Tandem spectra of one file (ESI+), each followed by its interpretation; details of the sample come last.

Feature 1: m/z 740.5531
146.9808;100[C2H5NaO4P+] 86.0957;50[C5H12N+] 279.2668;29[C19H35O+] 681.4820;24 95.0850;18[C7H11+] 69.0329;15[C4H5O+] 57.0695;13[C4H9+] 69.0692;12[C5H9+] 71.0848;11[C5H11+] 67.0538;11[C5H7+] 81.0696;10[C6H9+] 83.0849;9[C6H11+] 97.0642;9[C6H9O+] 79.0531;7[C6H7+] 135.1163;7[C10H15+] 93.0691;7[C7H9+] 109.1004;7[C8H13+] 85.1001;6[C6H13+] 535.5098;6 184.0717;6 123.1161;6[C9H15+] 55.0538;6[C4H7+] 83.0482;5[C5H7O+] 149.1314;5[C11H17+] 312.8979;4 107.0854;4[C8H11+] 152.8823;4
Annotation: Ion C40H80NNaO7P+, likely [M+Na]+ of C40H80NO7P; structure open. Class: Glycerophospholipids. (p = 0.93). RT = 15.2 min

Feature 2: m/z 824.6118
184.0725;100[C5H15NO4P+] 86.0957;22[C5H12N+] 162.9550;14 124.9989;7[C2H6O4P+] 71.0725;4 765.4854;3 60.0804;2
Annotation: The ion is C47H87NO8P+. (p = 0.99). RT = 15.4 min

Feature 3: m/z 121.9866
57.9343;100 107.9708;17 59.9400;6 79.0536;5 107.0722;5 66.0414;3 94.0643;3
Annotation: Unassigned. RT = 15.5 min

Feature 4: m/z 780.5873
184.0724;100[C5H15NO4P+] 361.2727;49[C26H35N+•] 322.3461;22 420.3234;18[C29H42NO+] 91.0535;18[C7H7+] 95.0847;17[C7H11+] 67.0536;16[C5H7+] 79.0535;15[C6H7+] 119.0847;14[C9H11+] 81.0692;14[C6H9+] 86.0956;14[C5H12N+] 105.0691;12[C8H9+] 93.0691;11[C7H9+] 124.9987;11[C2H6O4P+] 203.1780;10[C15H23+] 129.0534;9[C6H9O3+] 107.0848;8[C8H11+] 121.1004;8[C9H13+] 133.1003;7[C10H13+] 146.9809;7 131.0847;6[C10H11+] 157.0996;5[C12H13+] 69.0695;5[C5H9+] 55.0538;5[C4H7+] 269.2253;5[C20H29+] 97.0642;5[C6H9O+] 57.0695;4[C4H9+] 117.0695;4[C9H9+]
Annotation: The ion is C45H83NO7P+. Class: Glycerophospholipids. (p = 1.00). RT = 15.6 min

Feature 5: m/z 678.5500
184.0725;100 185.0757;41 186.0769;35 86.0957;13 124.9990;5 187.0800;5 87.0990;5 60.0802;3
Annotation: Unassigned. RT = 15.7 min

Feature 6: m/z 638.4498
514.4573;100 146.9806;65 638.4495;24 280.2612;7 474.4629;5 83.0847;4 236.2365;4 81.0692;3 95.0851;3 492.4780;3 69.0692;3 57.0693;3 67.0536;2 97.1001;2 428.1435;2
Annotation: Unknown. RT = 15.7 min

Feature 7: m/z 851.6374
184.0725;100 86.0957;32[C5H12N+] 162.9549;15[C2H5KO4P+] 185.0755;14 124.9989;8 146.9809;5 668.5326;5 104.1060;4[C5H14NO+] 71.0723;4 60.0804;3 67.0537;2
Annotation: Lipid SM 42:2;O2 (C47H93N2O6P, [M+K]+); chains and positions are not fixed. Another ion of the same compound would help confirm this. (p = 0.93). RT = 15.8 min

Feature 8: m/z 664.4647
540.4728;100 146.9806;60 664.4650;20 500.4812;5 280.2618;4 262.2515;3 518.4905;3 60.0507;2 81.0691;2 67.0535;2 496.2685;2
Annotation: Not annotated. RT = 15.9 min

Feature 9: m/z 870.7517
184.0724;100[C9H12O4+•] 81.0692;55[C6H9+] 95.0848;51[C7H11+] 67.0536;48[C5H7+] 86.0957;36[C5H12N+] 573.4860;27 146.9808;26 93.0692;24[C7H9+] 69.0693;22[C5H9+] 109.1003;22[C8H13+] 79.0535;20[C6H7+] 57.0695;20[C4H9+] 121.1004;20[C9H13+] 83.0849;17[C6H11+] 107.0848;16[C8H11+] 575.5015;15 123.1160;13[C9H15+] 91.0536;12[C7H7+] 55.0539;12[C4H7+] 135.1163;11[C10H15+] 71.0852;11[C5H11+] 137.1316;11[C10H17+] 163.1472;11[C12H19+] 124.9989;9 261.2175;9 119.0845;9[C9H11+] 97.1004;9[C7H13+] 597.4847;9[C39H65O4+]
Annotation: Level 4: C55H100NO6+. RT = 16.0 min

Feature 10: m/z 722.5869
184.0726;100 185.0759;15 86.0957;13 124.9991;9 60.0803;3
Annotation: Unassigned. RT = 16.0 min

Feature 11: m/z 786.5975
184.0726;100[C5H15NO4P+] 86.0957;13[C5H12N+] 185.0759;12 124.9990;6[C2H6O4P+] 186.0771;3 60.0803;2 146.9810;2
Annotation: The ion is C44H85NO8P+. Class: Glycerophospholipids. (p = 1.00). RT = 16.1 min

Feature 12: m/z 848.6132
184.0726;100[C5H15NO4P+] 86.0957;29[C5H12N+] 665.5120;16[C46H67NO2+•] 146.9810;10 124.9990;8[C2H6O4P+] 789.5034;6 71.0724;3 60.0803;3 185.0757;3
Annotation: Ion C49H87NO8P+, likely [M+H]+ of C49H86NO8P; structure open. Class: Glycerophospholipids. (p = 0.97). RT = 16.1 min

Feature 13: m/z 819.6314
184.0725;100 86.0957;46[C5H12N+] 146.9809;27[C2H5NaO4P+] 636.5686;18 185.0760;14 124.9991;9 71.0723;8 57.0695;8[C4H9+] 71.0850;8[C5H11+] 760.5519;7 104.1064;5[C5H14NO+] 186.0770;5 87.0992;5 98.9842;3 85.1007;3 95.0851;3 60.0804;3 443.2669;3 595.1761;3 243.0063;3
Annotation: The ion is C46H89N2NaO6P+. Another ion of the same compound would help confirm this. (p = 0.94). RT = 16.1 min

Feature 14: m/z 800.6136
184.0725;100[C5H15NO4P+] 86.0957;15[C5H12N+] 185.0758;12 124.9991;8[C2H6O4P+] 60.0803;2 71.0725;2
Annotation: The ion is C45H87NO8P+. (p = 1.00). RT = 16.2 min

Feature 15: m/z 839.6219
184.0725;100 185.0756;28 86.0957;27[C5H12N+] 186.0770;17 124.9989;11 146.9811;7[C2H5NaO4P+] 656.6166;6 87.0990;4 780.6118;4 60.0804;3 104.1062;3 71.0723;3 98.9834;2 163.0145;2
Annotation: The ion is C45H89N2NaO8P+. Another ion of the same compound would help confirm this. (p = 0.90). RT = 16.3 min

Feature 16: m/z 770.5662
184.0725;100[C5H15NO4P+] 185.0759;17 86.0956;15[C5H12N+] 631.5575;11 124.9988;6[C2H6O4P+] 57.0696;5[C4H9+] 81.0695;5[C6H9+] 186.0765;5 95.0848;4[C7H11+] 60.0804;4 753.8153;3 71.0847;3 495.8645;3 397.7893;3 97.1009;3 452.0508;3 214.9771;3 256.9998;3 67.0538;3 93.0692;3 58.9920;2
Annotation: The ion is C43H81NO8P+. (p = 1.00). RT = 16.3 min

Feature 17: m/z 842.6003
184.0725;100 86.0956;52[C5H12N+] 146.9809;52[C2H5NaO4P+] 57.0694;28[C4H9+] 71.0849;21[C5H11+] 85.1004;16[C6H13+] 783.5287;16 659.5386;14 185.0756;10 57.0330;10[C3H5O+] 124.9991;8 71.0722;7 60.0804;5[C3H10N+] 67.0536;4[C5H7+] 637.5550;4 99.1164;3 95.0849;3 56.0490;3 81.0694;2 57.0359;2 91.0535;2 500.6961;2 617.4526;2
Annotation: The ion is C48H86NNaO7P+. Another ion of the same compound would help confirm this. (p = 0.91). RT = 16.5 min

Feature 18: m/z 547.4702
547.4708;100[C35H63O4+ precursor] 95.0848;96[C7H11+] 81.0692;85[C6H9+] 67.0537;61[C5H7+] 57.0695;56[C4H9+] 109.1004;52[C8H13+] 71.0850;45[C5H11+] 69.0693;45[C5H9+] 83.0848;43[C6H11+] 121.1003;30[C9H13+] 97.1004;28[C7H13+] 123.1160;26[C9H15+] 85.1004;24[C6H13+] 55.0538;23[C4H7+] 135.1158;22[C10H15+] 93.0692;19[C7H9+] 263.2352;17[C18H31O+] 107.0850;16[C8H11+] 137.1318;15[C10H17+] 79.0535;14[C6H7+] 111.1162;12[C8H15+] 149.1317;11[C11H17+] 211.2039;11[C14H27O+] 237.2200;9[C16H29O+] 245.2253;7[C18H29+] 175.1470;7[C13H19+] 91.0538;6[C7H7+] 147.1164;6[C11H15+]
Annotation: The ion is C35H63O4+. Class: Glycerolipids. (p = 0.99). RT = 16.6 min

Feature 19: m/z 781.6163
184.0726;100 86.0959;31[C5H12N+] 598.5518;22[C40H72NO2+] 146.9810;16[C2H5NaO4P+] 185.0759;13 124.9992;8 722.5421;8[C40H78NNaO6P+] 71.0725;3 60.0804;3
Annotation: The ion is C43H87N2NaO6P+. Class: Sphingolipids. (p = 0.96). RT = 16.6 min

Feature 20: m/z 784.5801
184.0725;100 146.9809;87[C2H5NaO4P+] 86.0957;50[C5H12N+] 57.0694;12[C4H9+] 264.2681;11 602.5215;11 580.5372;10 124.9990;9 71.0850;9[C5H11+] 95.0847;9[C7H11+] 85.1005;6[C6H13+] 71.0723;5 109.1003;5[C8H13+] 83.0848;5[C6H11+] 185.0757;5 87.0990;5 265.2715;5 81.0692;5[C6H9+] 97.1006;5[C7H13+] 147.9846;5 67.0536;4[C5H7+] 726.5103;4 60.0802;4 69.0694;3 104.1066;3 56.0490;3 164.9915;3 601.5135;2
Annotation: The ion is C42H84NNaO8P+. Class: Glycerophospholipids. (p = 0.95). RT = 16.6 min

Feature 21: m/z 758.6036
184.0726;100[C5H15NO4P+] 185.0759;16 86.0957;15[C5H12N+] 124.9991;8[C2H6O4P+] 186.0771;7 264.2682;7 60.0803;4
Annotation: The ion is C43H85NO7P+. Class: Glycerophospholipids. (p = 0.99). RT = 16.7 min

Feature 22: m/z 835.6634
184.0726;100 86.0957;64[C5H12N+] 652.6014;49 146.9810;46[C2H5NaO4P+] 776.5916;16 185.0758;11 71.0724;9 124.9991;9 60.0803;5[C3H10N+] 67.0537;5[C5H7+] 95.0847;4 56.0490;3 81.0692;3 79.0538;3 104.1063;3 87.0989;3 612.6066;3
Annotation: The ion is C47H93N2NaO6P+. Class: Sphingolipids. (p = 0.92). RT = 16.7 min

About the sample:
Source: Homo sapiens
Instrument: Orbitrap Fusion Lumos
Preparation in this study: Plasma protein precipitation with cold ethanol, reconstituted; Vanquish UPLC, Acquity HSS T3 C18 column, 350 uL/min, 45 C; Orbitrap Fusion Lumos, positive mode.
Sample: method: C18 HSS T3, positive mode; extract: cold ethanol protein precipitation; material: plasma (NIST RM 8231 suite); group: suite 3 material B
Study: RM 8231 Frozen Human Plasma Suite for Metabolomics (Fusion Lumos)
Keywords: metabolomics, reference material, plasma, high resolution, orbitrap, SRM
